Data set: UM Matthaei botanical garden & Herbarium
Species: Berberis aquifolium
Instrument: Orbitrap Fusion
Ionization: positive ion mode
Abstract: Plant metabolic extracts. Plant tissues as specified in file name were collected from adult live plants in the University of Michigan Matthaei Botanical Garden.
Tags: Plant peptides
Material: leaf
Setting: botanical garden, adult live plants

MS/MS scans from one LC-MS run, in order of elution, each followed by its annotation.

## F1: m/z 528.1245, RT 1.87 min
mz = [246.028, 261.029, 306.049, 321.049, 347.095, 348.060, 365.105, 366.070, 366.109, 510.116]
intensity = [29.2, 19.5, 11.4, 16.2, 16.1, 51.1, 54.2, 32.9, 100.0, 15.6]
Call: Level 4: C23H16F3N7O5 | [M+H]+.
Annotated peaks: 510.116: C23H15F3N7O4+ (H2O lost)

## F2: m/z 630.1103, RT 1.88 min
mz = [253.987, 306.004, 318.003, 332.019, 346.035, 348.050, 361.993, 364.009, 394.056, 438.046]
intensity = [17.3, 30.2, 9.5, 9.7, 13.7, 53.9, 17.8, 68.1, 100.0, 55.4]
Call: Not annotated.

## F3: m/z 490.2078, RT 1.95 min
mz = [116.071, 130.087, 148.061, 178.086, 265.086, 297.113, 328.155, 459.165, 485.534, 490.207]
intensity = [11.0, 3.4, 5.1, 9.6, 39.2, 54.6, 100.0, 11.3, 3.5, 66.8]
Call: Ion C25H32NO9+, likely [M+H]+ of C25H31NO9; structure open.
Annotated peaks: 116.071: C5H10NO2+ | 148.061: C5H10NO4+ | 178.086: C10H12NO2+ | 265.086: C17H13O3+ | 297.113: C18H17O4+ | 328.155: C19H22NO4+ | 459.165: C24H27O9+ (CH5N lost) | 490.207: precursor

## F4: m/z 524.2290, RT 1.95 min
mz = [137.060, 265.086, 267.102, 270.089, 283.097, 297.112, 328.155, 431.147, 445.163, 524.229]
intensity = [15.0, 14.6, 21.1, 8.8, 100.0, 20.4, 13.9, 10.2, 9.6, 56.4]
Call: Ion C29H34NO8+, likely [M+H]+ of C29H33NO8; structure open.
Annotated peaks: 137.060: C8H9O2+ | 265.086: C17H13O3+ | 267.102: C17H15O3+ | 283.097: C17H15O4+ | 297.112: C18H17O4+ | 328.155: C19H22NO4+ | 445.163: C27H25O6+ (C2H9NO2 lost) | 524.229: precursor

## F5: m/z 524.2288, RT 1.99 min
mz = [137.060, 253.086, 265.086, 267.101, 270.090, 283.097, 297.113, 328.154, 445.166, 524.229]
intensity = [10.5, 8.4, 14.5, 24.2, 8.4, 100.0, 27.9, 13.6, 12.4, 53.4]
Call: Ion C29H34NO8+, likely [M+H]+ of C29H33NO8; structure open.
Annotated peaks: 137.060: C8H9O2+ | 253.086: C16H13O3+ | 265.086: C17H13O3+ | 267.101: C17H15O3+ | 270.090: C19H12NO+ | 283.097: C17H15O4+ | 297.113: C18H17O4+ | 328.154: C19H22NO4+ | 445.166: C27H25O6+ (C2H9NO2 lost) | 524.229: precursor

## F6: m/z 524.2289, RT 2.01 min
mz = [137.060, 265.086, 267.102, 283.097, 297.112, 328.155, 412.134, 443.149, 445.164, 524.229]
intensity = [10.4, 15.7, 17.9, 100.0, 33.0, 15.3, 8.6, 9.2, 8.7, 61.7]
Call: Ion C29H34NO8+, likely [M+H]+ of C29H33NO8; structure open.
Annotated peaks: 137.060: C8H9O2+ | 265.086: C17H13O3+ | 267.102: C17H15O3+ | 283.097: C17H15O4+ | 297.112: C18H17O4+ | 328.155: C19H22NO4+ | 443.149: C27H23O6+ (C2H11NO2 lost) | 445.164: C27H25O6+ (C2H9NO2 lost) | 524.229: precursor

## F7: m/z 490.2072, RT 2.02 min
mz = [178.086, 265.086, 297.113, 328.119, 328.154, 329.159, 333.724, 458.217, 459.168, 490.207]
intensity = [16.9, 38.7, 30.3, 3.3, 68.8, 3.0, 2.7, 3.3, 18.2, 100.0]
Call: Ion C25H32NO9+, likely [M+H]+ of C25H31NO9; structure open.
Annotated peaks: 178.086: C10H12NO2+ | 265.086: C17H13O3+ | 297.113: C18H17O4+ | 328.119: C18H18NO5+ | 328.154: C19H22NO4+ | 459.168: C24H27O9+ (CH5N lost) | 490.207: precursor

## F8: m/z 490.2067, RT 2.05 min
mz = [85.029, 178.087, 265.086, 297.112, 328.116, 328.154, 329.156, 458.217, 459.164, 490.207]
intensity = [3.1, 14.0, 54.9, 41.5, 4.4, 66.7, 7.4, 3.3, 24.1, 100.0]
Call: Ion C25H32NO9+, likely [M+H]+ of C25H31NO9; structure open.
Annotated peaks: 85.029: C4H5O2+ | 178.087: C10H12NO2+ | 265.086: C17H13O3+ | 297.112: C18H17O4+ | 328.154: C19H22NO4+ | 459.164: C24H27O9+ (CH5N lost) | 490.207: precursor

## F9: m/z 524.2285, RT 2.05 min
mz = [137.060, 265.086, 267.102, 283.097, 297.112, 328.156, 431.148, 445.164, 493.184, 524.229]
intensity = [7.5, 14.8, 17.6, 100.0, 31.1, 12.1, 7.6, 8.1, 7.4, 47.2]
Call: Ion C29H34NO8+, likely [M+H]+ of C29H33NO8; structure open.
Annotated peaks: 137.060: C8H9O2+ | 265.086: C17H13O3+ | 267.102: C17H15O3+ | 283.097: C17H15O4+ | 297.112: C18H17O4+ | 328.156: C19H22NO4+ | 431.148: C26H23O6+ (C3H11NO2 lost) | 445.164: C27H25O6+ (C2H9NO2 lost) | 524.229: precursor

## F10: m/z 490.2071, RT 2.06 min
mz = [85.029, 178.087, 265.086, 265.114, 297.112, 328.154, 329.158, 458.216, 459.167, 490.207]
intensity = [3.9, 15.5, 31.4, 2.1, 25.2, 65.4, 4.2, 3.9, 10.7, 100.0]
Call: Ion C25H32NO9+, likely [M+H]+ of C25H31NO9; structure open.
Annotated peaks: 85.029: C4H5O2+ | 178.087: C10H12NO2+ | 265.086: C17H13O3+ | 297.112: C18H17O4+ | 328.154: C19H22NO4+ | 459.167: C24H27O9+ (CH5N lost) | 490.207: precursor

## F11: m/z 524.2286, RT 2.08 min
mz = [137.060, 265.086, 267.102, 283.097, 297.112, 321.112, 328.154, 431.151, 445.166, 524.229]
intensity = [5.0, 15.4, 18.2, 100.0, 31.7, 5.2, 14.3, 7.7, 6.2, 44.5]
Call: Ion C29H34NO8+, likely [M+H]+ of C29H33NO8; structure open.
Annotated peaks: 137.060: C8H9O2+ | 265.086: C17H13O3+ | 267.102: C17H15O3+ | 283.097: C17H15O4+ | 297.112: C18H17O4+ | 321.112: C20H17O4+ | 328.154: C19H22NO4+ | 431.151: C26H23O6+ (C3H11NO2 lost) | 445.166: C27H25O6+ (C2H9NO2 lost) | 524.229: precursor

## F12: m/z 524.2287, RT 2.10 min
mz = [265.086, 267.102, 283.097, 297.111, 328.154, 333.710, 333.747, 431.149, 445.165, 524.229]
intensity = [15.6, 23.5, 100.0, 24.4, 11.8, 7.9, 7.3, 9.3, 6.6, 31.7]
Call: Ion C29H34NO8+, likely [M+H]+ of C29H33NO8; structure open.
Annotated peaks: 265.086: C17H13O3+ | 267.102: C17H15O3+ | 283.097: C17H15O4+ | 328.154: C19H22NO4+ | 431.149: C26H23O6+ (C3H11NO2 lost) | 445.165: C27H25O6+ (C2H9NO2 lost) | 524.229: precursor

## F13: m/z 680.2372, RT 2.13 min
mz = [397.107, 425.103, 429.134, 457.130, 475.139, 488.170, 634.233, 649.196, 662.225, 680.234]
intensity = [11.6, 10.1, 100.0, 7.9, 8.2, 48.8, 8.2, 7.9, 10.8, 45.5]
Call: Level 4: C30H35F2N5O11 | [M+H]+.
Annotated peaks: 634.233: C29H34F2N5O9+ (CH2O2 lost) | 649.196: C29H31F2N4O11+ (CH5N lost) | 662.225: C30H34F2N5O10+ (H2O lost) | 680.234: precursor

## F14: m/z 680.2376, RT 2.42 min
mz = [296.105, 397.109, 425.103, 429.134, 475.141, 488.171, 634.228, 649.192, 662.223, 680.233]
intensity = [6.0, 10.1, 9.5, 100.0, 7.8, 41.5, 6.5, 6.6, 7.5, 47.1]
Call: No confident match or formula.

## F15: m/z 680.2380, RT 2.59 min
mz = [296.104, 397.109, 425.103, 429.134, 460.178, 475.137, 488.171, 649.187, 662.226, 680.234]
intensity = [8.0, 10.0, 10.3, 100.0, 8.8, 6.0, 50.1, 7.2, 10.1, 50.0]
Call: C32H40ClFN3O10+ fits the precursor and fragments; [M+H]+ of C32H39ClFN3O10. Structure not assigned.
Annotated peaks: 397.109: C22H18FO6+ | 662.226: C32H38ClFN3O9+ (H2O lost) | 680.234: precursor

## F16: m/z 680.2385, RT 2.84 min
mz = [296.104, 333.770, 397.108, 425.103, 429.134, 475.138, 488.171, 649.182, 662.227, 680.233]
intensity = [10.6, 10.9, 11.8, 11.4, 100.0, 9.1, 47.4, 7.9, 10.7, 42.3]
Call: Ion C32H40ClFN3O10+; neutral C32H39ClFN3O10, RDBE 14; structure open.
Annotated peaks: 662.227: C32H38ClFN3O9+ (H2O lost) | 680.233: precursor

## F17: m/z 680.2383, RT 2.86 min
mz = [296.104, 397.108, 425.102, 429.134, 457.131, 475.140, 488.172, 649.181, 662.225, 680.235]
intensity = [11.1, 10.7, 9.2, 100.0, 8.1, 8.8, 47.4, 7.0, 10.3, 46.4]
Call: Formula only (level 4): C30H35F2N5O11, [M+H]+.
Annotated peaks: 662.225: C30H34F2N5O10+ (H2O lost) | 680.235: precursor

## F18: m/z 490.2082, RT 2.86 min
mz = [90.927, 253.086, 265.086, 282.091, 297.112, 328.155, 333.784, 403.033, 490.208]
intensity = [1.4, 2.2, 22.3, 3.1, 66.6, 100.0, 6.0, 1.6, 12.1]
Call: Ion C25H32NO9+, likely [M+H]+ of C25H31NO9; structure open.
Annotated peaks: 265.086: C17H13O3+ | 297.112: C18H17O4+ | 328.155: C19H22NO4+ | 490.208: precursor

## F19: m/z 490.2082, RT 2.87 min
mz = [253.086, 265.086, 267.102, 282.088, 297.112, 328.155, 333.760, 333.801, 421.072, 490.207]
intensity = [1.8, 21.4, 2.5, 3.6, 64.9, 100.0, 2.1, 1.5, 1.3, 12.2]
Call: Ion C25H32NO9+, likely [M+H]+ of C25H31NO9; structure open.
Annotated peaks: 265.086: C17H13O3+ | 297.112: C18H17O4+ | 328.155: C19H22NO4+ | 490.207: precursor

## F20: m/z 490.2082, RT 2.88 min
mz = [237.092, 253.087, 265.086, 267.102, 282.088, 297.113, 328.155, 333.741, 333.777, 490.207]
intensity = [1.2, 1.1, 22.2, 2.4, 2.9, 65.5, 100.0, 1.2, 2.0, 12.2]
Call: Ion C25H32NO9+, likely [M+H]+ of C25H31NO9; structure open.
Annotated peaks: 265.086: C17H13O3+ | 297.113: C18H17O4+ | 328.155: C19H22NO4+ | 490.207: precursor

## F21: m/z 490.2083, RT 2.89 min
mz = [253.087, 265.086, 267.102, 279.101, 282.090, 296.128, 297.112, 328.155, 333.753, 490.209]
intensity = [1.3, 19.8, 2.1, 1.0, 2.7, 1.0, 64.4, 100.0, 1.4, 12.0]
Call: Ion C25H32NO9+, likely [M+H]+ of C25H31NO9; structure open.
Annotated peaks: 265.086: C17H13O3+ | 297.112: C18H17O4+ | 328.155: C19H22NO4+ | 490.209: precursor

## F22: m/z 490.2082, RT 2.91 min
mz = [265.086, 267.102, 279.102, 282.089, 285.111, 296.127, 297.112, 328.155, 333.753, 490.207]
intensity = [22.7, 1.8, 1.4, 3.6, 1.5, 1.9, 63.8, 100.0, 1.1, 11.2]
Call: Ion C25H32NO9+, likely [M+H]+ of C25H31NO9; structure open.
Annotated peaks: 265.086: C17H13O3+ | 297.112: C18H17O4+ | 328.155: C19H22NO4+ | 490.207: precursor

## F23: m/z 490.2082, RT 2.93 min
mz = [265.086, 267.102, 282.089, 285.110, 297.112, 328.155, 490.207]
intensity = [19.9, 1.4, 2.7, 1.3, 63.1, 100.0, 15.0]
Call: Ion C25H32NO9+, likely [M+H]+ of C25H31NO9; structure open.
Annotated peaks: 265.086: C17H13O3+ | 297.112: C18H17O4+ | 328.155: C19H22NO4+ | 490.207: precursor

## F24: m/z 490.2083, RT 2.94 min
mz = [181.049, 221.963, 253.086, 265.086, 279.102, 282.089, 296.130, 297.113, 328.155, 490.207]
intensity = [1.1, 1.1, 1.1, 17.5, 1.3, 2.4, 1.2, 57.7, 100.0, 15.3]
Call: Ion C25H32NO9+, likely [M+H]+ of C25H31NO9; structure open.
Annotated peaks: 265.086: C17H13O3+ | 297.113: C18H17O4+ | 328.155: C19H22NO4+ | 490.207: precursor

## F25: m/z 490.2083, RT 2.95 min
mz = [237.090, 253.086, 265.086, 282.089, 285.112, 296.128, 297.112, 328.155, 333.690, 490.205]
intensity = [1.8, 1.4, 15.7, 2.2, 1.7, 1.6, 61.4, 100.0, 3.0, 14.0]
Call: Ion C25H32NO9+, likely [M+H]+ of C25H31NO9; structure open.
Annotated peaks: 265.086: C17H13O3+ | 297.112: C18H17O4+ | 328.155: C19H22NO4+ | 490.205: precursor

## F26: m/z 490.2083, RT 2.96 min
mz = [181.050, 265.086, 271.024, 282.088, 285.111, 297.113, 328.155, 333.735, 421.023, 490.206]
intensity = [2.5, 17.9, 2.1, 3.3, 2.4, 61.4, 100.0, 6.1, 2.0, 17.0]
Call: Ion C25H32NO9+, likely [M+H]+ of C25H31NO9; structure open.
Annotated peaks: 265.086: C17H13O3+ | 297.113: C18H17O4+ | 328.155: C19H22NO4+ | 490.206: precursor

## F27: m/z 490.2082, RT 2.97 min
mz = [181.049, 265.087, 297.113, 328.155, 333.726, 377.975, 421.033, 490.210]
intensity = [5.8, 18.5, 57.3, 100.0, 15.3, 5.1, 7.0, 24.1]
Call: Ion C25H32NO9+, likely [M+H]+ of C25H31NO9; structure open.
Annotated peaks: 181.049: C9H9O4+ | 265.087: C17H13O3+ | 297.113: C18H17O4+ | 328.155: C19H22NO4+ | 490.210: precursor

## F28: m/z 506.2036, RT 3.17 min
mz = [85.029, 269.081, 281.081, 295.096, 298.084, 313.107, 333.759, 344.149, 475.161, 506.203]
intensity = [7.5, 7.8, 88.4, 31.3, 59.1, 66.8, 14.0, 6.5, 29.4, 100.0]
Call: Ion formula C25H32NO10+; adduct and structure open.
Annotated peaks: 85.029: C4H5O2+ | 269.081: C16H13O4+ | 281.081: C17H13O4+ | 295.096: C18H15O4+ | 298.084: C17H14O5+• | 313.107: C18H17O5+ | 344.149: C19H22NO5+ | 475.161: C24H27O10+ (CH5N lost) | 506.203: precursor

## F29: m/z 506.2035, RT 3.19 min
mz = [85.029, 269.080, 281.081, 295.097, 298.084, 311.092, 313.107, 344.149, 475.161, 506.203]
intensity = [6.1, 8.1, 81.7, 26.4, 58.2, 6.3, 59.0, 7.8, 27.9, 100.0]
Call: Ion formula C25H32NO10+; adduct and structure open. Class: Aporphines.
Annotated peaks: 85.029: C4H5O2+ | 269.080: C16H13O4+ | 281.081: C17H13O4+ | 295.097: C18H15O4+ | 298.084: C17H14O5+• | 311.092: C18H15O5+ | 313.107: C18H17O5+ | 344.149: C19H22NO5+ | 475.161: C24H27O10+ (CH5N lost) | 506.203: precursor

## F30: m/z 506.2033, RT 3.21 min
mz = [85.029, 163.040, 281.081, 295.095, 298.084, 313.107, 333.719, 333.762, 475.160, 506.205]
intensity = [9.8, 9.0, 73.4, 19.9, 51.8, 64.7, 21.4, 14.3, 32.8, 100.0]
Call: Ion C25H32NO10+, likely [M+H]+ of C25H31NO10; structure open.
Annotated peaks: 85.029: C4H5O2+ | 163.040: C9H7O3+ | 281.081: C17H13O4+ | 298.084: C17H14O5+• | 313.107: C18H17O5+ | 475.160: C24H27O10+ (CH5N lost) | 506.205: precursor

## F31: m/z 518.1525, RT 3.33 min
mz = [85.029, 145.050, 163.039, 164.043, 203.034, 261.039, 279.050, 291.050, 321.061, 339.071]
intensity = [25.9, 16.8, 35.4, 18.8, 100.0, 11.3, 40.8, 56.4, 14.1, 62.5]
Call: Ion C21H28NO14+, likely [M+NH4]+ of C21H24O14; structure open.
Annotated peaks: 85.029: C4H5O2+ | 145.050: C6H9O4+ | 163.039: C9H7O3+ | 203.034: C11H7O4+ | 261.039: C13H9O6+ | 279.050: C13H11O7+ | 291.050: C14H11O7+ | 321.061: C15H13O8+ | 339.071: C15H15O9+

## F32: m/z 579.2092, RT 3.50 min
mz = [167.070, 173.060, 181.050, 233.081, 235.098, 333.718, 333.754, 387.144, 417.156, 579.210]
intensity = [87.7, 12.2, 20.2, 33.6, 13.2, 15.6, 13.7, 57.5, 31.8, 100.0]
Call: Ion formula C28H35O13+; adduct and structure open.
Structure candidates for C28H36O14 [M+H-H2O]+, most likely first: 0.15 COc1cc(C2OCC3(OC4OC(CO)C(O)C(O)C4O)C(c4cc(OC)c(O)c(OC)c4)OCC23)cc(OC)c1O | 0.85 none of these
Annotated peaks: 167.070: C9H11O3+ | 173.060: C11H9O2+ | 181.050: C9H9O4+ | 233.081: C13H13O4+ | 235.098: C13H15O4+ | 387.144: C21H23O7+ | 417.156: C22H25O8+ | 579.210: precursor

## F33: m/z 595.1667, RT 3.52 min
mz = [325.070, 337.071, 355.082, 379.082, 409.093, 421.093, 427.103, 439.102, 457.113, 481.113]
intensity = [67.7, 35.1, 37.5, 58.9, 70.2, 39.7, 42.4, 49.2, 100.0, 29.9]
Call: Vicenin 2, C27H30O15, [M+H]+, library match (level 2). SMILES c12c(O)c(C3OC(CO)C(O)C(O)C3O)c(O)c(C3OC(CO)C(O)C(O)C3O)c1oc(-c1ccc(O)cc1)cc2=O The spectrum does not separate it from 5,7-dihydroxy-3-(4-hydroxyphenyl)-6,8-bis[3,4,5-trihydroxy-6-(hydroxymethyl)oxan-2-yl]chromen-4-one (O=c1c(-c2ccc(O)cc2)coc2c(C3OC(CO)C(O)C(O)C3O)c(O)c(C3OC(CO)C(O)C(O)C3O)c(O)c12).
Annotated peaks: 325.070: C18H13O6+ | 337.071: C19H13O6+ | 355.082: C19H15O7+ | 427.103: C22H19O9+ | 457.113: C23H21O10+ | 481.113: C25H21O10+

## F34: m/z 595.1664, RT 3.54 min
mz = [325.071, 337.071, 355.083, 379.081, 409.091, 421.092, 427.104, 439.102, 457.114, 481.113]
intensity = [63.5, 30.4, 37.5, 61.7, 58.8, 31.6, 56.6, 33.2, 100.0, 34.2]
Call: [M+H]+ of Vicenin 2 (C27H30O15); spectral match. O=c1cc(-c2ccc(O)cc2)oc2c(C3OC(CO)C(O)C(O)C3O)c(O)c(C3OC(CO)C(O)C(O)C3O)c(O)c12 Alternative with the same formula: 5,7-dihydroxy-3-(4-hydroxyphenyl)-6,8-bis[3,4,5-trihydroxy-6-(hydroxymethyl)oxan-2-yl]chromen-4-one (O=c1c(-c2ccc(O)cc2)coc2c(C3OC(CO)C(O)C(O)C3O)c(O)c(C3OC(CO)C(O)C(O)C3O)c(O)c12).
Annotated peaks: 325.071: C18H13O6+ | 337.071: C19H13O6+ | 355.083: C19H15O7+ | 427.104: C22H19O9+ | 457.114: C23H21O10+ | 481.113: C25H21O10+

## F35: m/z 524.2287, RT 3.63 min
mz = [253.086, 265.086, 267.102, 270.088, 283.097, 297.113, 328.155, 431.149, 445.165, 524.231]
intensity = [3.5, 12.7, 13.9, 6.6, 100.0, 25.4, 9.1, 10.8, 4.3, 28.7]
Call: Ion formula C29H34NO8+; adduct and structure open.
Annotated peaks: 265.086: C17H13O3+ | 267.102: C17H15O3+ | 283.097: C17H15O4+ | 297.113: C18H17O4+ | 328.155: C19H22NO4+ | 431.149: C26H23O6+ (C3H11NO2 lost) | 445.165: C27H25O6+ (C2H9NO2 lost) | 524.231: precursor

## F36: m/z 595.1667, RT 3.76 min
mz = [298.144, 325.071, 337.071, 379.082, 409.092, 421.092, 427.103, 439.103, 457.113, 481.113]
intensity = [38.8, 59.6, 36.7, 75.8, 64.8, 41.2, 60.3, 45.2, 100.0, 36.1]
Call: [M+H]+, C27H30O15, O=c1cc(-c2ccc(O)cc2)oc2c(C3OC(CO)C(O)C(O)C3O)c(O)c(C3OC(CO)C(O)C(O)C3O)c(O)c12, Vicenin 2 [level 2].
Annotated peaks: 325.071: C18H13O6+ | 337.071: C19H13O6+ | 427.103: C22H19O9+ | 457.113: C23H21O10+ | 481.113: C25H21O10+

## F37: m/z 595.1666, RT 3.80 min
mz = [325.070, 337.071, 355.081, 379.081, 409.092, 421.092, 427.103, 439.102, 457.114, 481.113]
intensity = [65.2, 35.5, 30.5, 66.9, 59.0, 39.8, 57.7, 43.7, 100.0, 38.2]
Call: [M+H]+ of Vicenin 2 (C27H30O15); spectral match. O=c1cc(-c2ccc(O)cc2)oc2c(C3OC(CO)C(O)C(O)C3O)c(O)c(C3OC(CO)C(O)C(O)C3O)c(O)c12 Ambiguous: 5,7-dihydroxy-3-(4-hydroxyphenyl)-6,8-bis[3,4,5-trihydroxy-6-(hydroxymethyl)oxan-2-yl]chromen-4-one (O=c1c(-c2ccc(O)cc2)coc2c(C3OC(CO)C(O)C(O)C3O)c(O)c(C3OC(CO)C(O)C(O)C3O)c(O)c12) fits too.
Annotated peaks: 325.070: C18H13O6+ | 337.071: C19H13O6+ | 355.081: C19H15O7+ | 427.103: C22H19O9+ | 457.114: C23H21O10+ | 481.113: C25H21O10+

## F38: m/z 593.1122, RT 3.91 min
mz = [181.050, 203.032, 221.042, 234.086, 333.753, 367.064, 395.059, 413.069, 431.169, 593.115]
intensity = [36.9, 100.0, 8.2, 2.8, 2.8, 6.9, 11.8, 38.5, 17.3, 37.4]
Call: Ion C24H26NaO16+, likely [M+Na]+ of C24H26O16; structure open.
Structure candidates for C24H26O16 [M+Na]+, most likely first: 0.16 COc1cc(C(=O)OC(C(=O)O)C(O)C(O)C(OC(=O)c2cc(OC)c(O)c(OC)c2)C(=O)O)cc(OC)c1O (in silico) | 0.84 none of these
Annotated peaks: 181.050: C9H9O4+ | 203.032: C9H8NaO4+ | 221.042: C9H10NaO5+ | 367.064: C14H16NaO10+ | 413.069: C15H18NaO12+ | 593.115: precursor
